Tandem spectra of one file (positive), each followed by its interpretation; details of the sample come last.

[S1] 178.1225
91.0542 130 C7H7+ loss of C4H9NO
119.0491 458 C8H7O+ loss of C3H9N
120.0523 42
178.1225 999 precursor
ID: Ion formula C11H16NO+; adduct and structure open. (p = 1.00). It comes off at 2.0 min.

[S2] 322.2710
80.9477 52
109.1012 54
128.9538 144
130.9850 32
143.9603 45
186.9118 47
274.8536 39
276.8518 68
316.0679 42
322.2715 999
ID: Unassigned. It comes off at 2.2 min.

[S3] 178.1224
91.0542 125 C7H7+ loss of C4H9NO
119.0491 444 C8H7O+ loss of C3H9N
120.0524 45
178.1225 999 precursor
ID: Ion formula C11H16NO+; adduct and structure open. (p = 1.00). It comes off at 2.2 min.

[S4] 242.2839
85.1012 113 C6H13+
100.1121 11 C6H14N+
109.1007 10
131.9739 46
149.9849 13
159.9693 15
171.8363 9
174.9793 13
177.9800 21
242.2841 999 precursor
ID: Ion formula C16H36N+; adduct and structure open. Class: Organonitrogen compounds. (p = 1.00). It comes off at 2.0 min.

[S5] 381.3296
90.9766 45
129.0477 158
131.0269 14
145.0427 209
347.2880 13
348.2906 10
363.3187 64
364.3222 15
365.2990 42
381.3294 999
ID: Not annotated. It comes off at 2.3 min.

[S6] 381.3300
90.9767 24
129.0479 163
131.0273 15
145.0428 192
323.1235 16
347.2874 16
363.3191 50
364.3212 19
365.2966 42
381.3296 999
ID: No annotation. It comes off at 2.1 min.

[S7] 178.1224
91.0542 129 C7H7+ loss of C4H9NO
92.0575 14
119.0491 462 C8H7O+ loss of C3H9N
120.0525 52
136.0873 15
178.1225 999 precursor
ID: Ion formula C11H16NO+; adduct and structure open. (p = 0.96). It comes off at 2.4 min.

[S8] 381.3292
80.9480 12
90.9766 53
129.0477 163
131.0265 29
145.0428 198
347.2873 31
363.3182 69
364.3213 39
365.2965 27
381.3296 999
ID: No confident match or formula. It comes off at 2.2 min.

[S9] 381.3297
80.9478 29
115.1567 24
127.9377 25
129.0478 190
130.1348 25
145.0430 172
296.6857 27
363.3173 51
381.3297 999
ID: No annotation. It comes off at 2.0 min.

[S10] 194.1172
89.0598 23
107.0491 29 C7H7O+ loss of C4H9NO
111.9682 20
135.0440 502 C8H7O2+ loss of C3H9N
135.0916 16
136.0474 53
136.0867 26
152.0823 27
194.1173 999 precursor
ID: Ion formula C11H16NO2+; adduct and structure open. (p = 0.99). It comes off at 2.0 min.

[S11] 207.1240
83.0605 151 C4H7N2+
84.9598 848
124.0869 277 C6H10N3+ loss of C4H5NO
125.9863 216
143.9968 322
148.0870 312 C8H10N3+ loss of C2H5NO
149.0596 184
165.1135 999 C8H13N4+ loss of C2H2O
166.0976 368 C8H12N3O+ loss of C2H3N
207.1238 338 precursor
ID: Ion formula C10H15N4O+; adduct and structure open. (p = 0.96). It comes off at 2.0 min.

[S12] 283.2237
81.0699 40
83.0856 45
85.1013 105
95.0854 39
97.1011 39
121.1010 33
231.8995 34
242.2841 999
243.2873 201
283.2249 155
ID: No confident match or formula. It comes off at 2.4 min.

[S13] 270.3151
80.9479 10
81.0697 6
82.9450 9
85.1013 120 C6H13+
86.1044 9
91.9256 12
135.0024 12
192.9100 12
211.0090 6
270.3151 999 precursor
ID: Ion formula C18H40N+; adduct and structure open. Class: Organonitrogen compounds. (p = 1.00). It comes off at 2.1 min.

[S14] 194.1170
89.0597 31
95.0490 36 C6H7O+ loss of C5H9NO
107.0493 31 C7H7O+ loss of C4H9NO
111.9679 24
135.0440 525 C8H7O2+ loss of C3H9N
136.0473 43
136.0867 45
152.1181 25
167.0700 72
194.1172 999 precursor
ID: Ion formula C11H16NO2+; adduct and structure open. (p = 0.97). It comes off at 2.3 min.

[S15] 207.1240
83.0605 158 C4H7N2+
84.9597 386
115.9640 201
124.0869 210 C6H10N3+ loss of C4H5NO
143.9967 163
148.0868 251 C8H10N3+ loss of C2H5NO
149.0595 131
165.1135 999 C8H13N4+ loss of C2H2O
166.0975 308 C8H12N3O+ loss of C2H3N
207.1241 300 precursor
ID: Ion formula C10H15N4O+; adduct and structure open. (p = 0.96). It comes off at 2.1 min.

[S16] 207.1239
83.0605 172 C4H7N2+
84.9598 72
115.9640 251
124.0869 253 C6H10N3+ loss of C4H5NO
148.0868 320 C8H10N3+ loss of C2H5NO
149.0594 88
165.1134 999 C8H13N4+ loss of C2H2O
166.0975 313 C8H12N3O+ loss of C2H3N
166.1167 80
207.1243 336 precursor
ID: Ion formula C10H15N4O+; adduct and structure open. (p = 1.00). It comes off at 2.3 min.

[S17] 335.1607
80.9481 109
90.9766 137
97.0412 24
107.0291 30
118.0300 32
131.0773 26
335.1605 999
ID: No annotation. It comes off at 2.1 min.

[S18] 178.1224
91.0542 132 C7H7+ loss of C4H9NO
119.0491 469 C8H7O+ loss of C3H9N
120.0524 42
178.1225 999 precursor
ID: Ion formula C11H16NO+; adduct and structure open. (p = 1.00). It comes off at 2.1 min.

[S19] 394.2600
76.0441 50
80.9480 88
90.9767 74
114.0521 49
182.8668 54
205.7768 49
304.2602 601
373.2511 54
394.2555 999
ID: Unassigned. It comes off at 2.2 min.

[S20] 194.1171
89.0596 23
95.0492 74 C6H7O+ loss of C5H9NO
107.0489 32 C7H7O+ loss of C4H9NO
111.9682 22
135.0440 536 C8H7O2+ loss of C3H9N
136.0473 46
136.0869 38
152.0813 21
167.0703 112
194.1173 999 precursor
ID: Ion formula C11H16NO2+; adduct and structure open. (p = 1.00). It comes off at 2.2 min.
Possible structures for C11H16NO2 [M]+ (probability): 0.09 (4-carboxyphenyl)methyl-trimethylazanium, C[N+](C)(C)Cc1ccc(C(=O)O)cc1; 0.05 C[N+](C)(C)CC(=O)c1ccc(O)cc1 (in silico); 0.86 none of these

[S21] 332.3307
91.0543 553 C7H7+
95.0854 42 C7H11+
128.9535 157
135.1168 47 C10H15+
240.2694 312 C16H34N+ loss of C7H8
254.8734 35
268.8673 33
308.8978 36
314.0838 136
332.3307 999 precursor
ID: Benzyl-dimethyl-tetradecylammonium, CCCCCCCCCCCCCC[N+](C)(C)Cc1ccccc1 or a close isomer (C23H42N, [M]+). (p = 0.92). It comes off at 2.0 min.
Possible structures for C23H42N [M]+ (probability): 0.92 Benzyl-dimethyl-tetradecylammonium, CCCCCCCCCCCCCC[N+](C)(C)Cc1ccccc1; 0.08 none of these

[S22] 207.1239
83.0605 180 C4H7N2+
115.9641 270
124.0869 274 C6H10N3+ loss of C4H5NO
148.0867 297 C8H10N3+ loss of C2H5NO
149.0596 75
149.0710 73 C8H9N2O+ loss of C2H6N2
165.1135 999 C8H13N4+ loss of C2H2O
166.0975 340 C8H12N3O+ loss of C2H3N
166.1167 84
207.1242 370 precursor
ID: Ion formula C10H15N4O+; adduct and structure open. (p = 1.00). It comes off at 2.4 min.

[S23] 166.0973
83.0605 64 C4H7N2+ loss of C4H5NO
84.0445 36
84.9598 71
124.0869 999 C6H10N3+ loss of C2H2O
125.0710 83 C6H9N2O+ loss of C2H3N
125.0822 66
125.0904 69
148.0869 57 C8H10N3+ loss of H2O
166.0975 341 precursor
ID: Ion formula C8H12N3O+; adduct and structure open. (p = 0.99). It comes off at 2.3 min.

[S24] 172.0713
89.0710 124 C3H9N2O+ loss of C3HNO2
90.9032 66
100.1121 400
101.1153 31
128.1434 74
130.0611 999 C4H8N3O2+ loss of C2H2O
131.0652 46
131.9297 82
149.9404 175
172.0719 36 precursor
ID: C6H10N3O3+; most likely C6H9N3O3 as [M+H]+. No structure assigned. (p = 0.92). It comes off at 2.3 min.

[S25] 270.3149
80.9479 12
81.0700 19
83.0858 15 C6H11+
85.1013 140 C6H13+
95.0857 15
109.1012 32
123.1163 11
124.0869 15
135.0028 31
270.3151 999 precursor
ID: Ion formula C18H40N+; adduct and structure open. (p = 1.00). It comes off at 2.3 min.

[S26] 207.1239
83.0605 169 C4H7N2+
84.9598 198
115.9640 261
124.0869 271 C6H10N3+ loss of C4H5NO
148.0868 309 C8H10N3+ loss of C2H5NO
149.0597 107
165.1135 999 C8H13N4+ loss of C2H2O
166.0974 332 C8H12N3O+ loss of C2H3N
166.1167 93
207.1240 354 precursor
ID: Ion formula C10H15N4O+; adduct and structure open. (p = 1.00). It comes off at 2.2 min.

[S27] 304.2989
90.9766 83
91.0542 454 C7H7+
92.0575 31
212.2372 259 C14H30N+ loss of C7H8
213.2408 43
304.2991 999 precursor
ID: Benzododecinium, CCCCCCCCCCCC[N+](C)(C)Cc1ccccc1 or a close isomer (C21H38N, [M]+). Class: Benzene and substituted derivatives. (p = 0.91). It comes off at 2.2 min.
Possible structures for C21H38N [M]+ (probability): 0.46 Benzododecinium, CCCCCCCCCCCC[N+](C)(C)Cc1ccccc1; 0.54 none of these

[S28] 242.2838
85.1012 162 C6H13+
86.1045 11
99.1167 5
242.2841 999 precursor
ID: Ion formula C16H36N+; adduct and structure open. Class: Organonitrogen compounds. (p = 1.00). It comes off at 2.3 min.

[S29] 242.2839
85.1013 117 C6H13+
95.0858 10
100.1124 10 C6H14N+
131.9740 48
149.9850 9
156.9693 9
159.9692 30
174.9792 9
177.9802 29
242.2841 999 precursor
ID: Ion formula C16H36N+; adduct and structure open. (p = 1.00). It comes off at 2.2 min.

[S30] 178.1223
91.0542 133 C7H7+ loss of C4H9NO
119.0491 473 C8H7O+ loss of C3H9N
120.0525 45
178.1225 999 precursor
ID: Ion formula C11H16NO+; adduct and structure open. (p = 1.00). It comes off at 2.3 min.

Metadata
Mass spectrometer: Q Exactive
Run type: blank
Title: ONR MouseStudy
